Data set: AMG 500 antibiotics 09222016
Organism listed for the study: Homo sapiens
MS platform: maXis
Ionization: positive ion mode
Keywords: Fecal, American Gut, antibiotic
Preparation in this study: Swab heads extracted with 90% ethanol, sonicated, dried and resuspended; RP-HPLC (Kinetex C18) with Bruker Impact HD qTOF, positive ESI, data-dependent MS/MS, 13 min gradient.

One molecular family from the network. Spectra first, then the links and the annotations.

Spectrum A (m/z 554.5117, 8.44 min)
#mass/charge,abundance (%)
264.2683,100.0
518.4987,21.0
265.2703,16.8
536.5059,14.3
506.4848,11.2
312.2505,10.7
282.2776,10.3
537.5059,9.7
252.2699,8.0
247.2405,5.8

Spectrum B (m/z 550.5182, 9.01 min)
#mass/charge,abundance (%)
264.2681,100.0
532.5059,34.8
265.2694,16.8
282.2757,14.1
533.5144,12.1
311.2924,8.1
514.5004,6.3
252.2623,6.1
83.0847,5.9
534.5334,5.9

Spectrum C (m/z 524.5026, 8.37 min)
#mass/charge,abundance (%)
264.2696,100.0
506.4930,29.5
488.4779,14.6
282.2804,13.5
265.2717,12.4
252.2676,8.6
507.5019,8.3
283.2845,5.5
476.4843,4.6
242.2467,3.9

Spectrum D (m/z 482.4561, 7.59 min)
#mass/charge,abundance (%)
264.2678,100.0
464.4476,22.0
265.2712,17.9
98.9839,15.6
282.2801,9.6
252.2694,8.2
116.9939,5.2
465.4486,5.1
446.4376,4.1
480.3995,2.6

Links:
C - D: 42.0464 (+C3H6)
B - C: 26.0156 (+C2H2)
A - D: 72.0556 (+C4H8O)

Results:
C: [M+H]+ of Cer 18:1;O2/15:0, C33H65NO3 (rule-based lipid annotation).
D: Head-group and chain ions give ceramide: Cer 18:1;O2/12:0, C30H59NO3, [M+H]+.
B: Peaks explained: 532.5059 C35H66NO2+, 311.2924 C20H39O2+, 264.2681 C18H34N+. Ion C35H68NO3+, likely [M+H]+ of C35H67NO3; structure open. Likely class: Sphingolipids.
A: Ion C34H68NO4+, likely [M+H]+ of C34H67NO4; structure open.
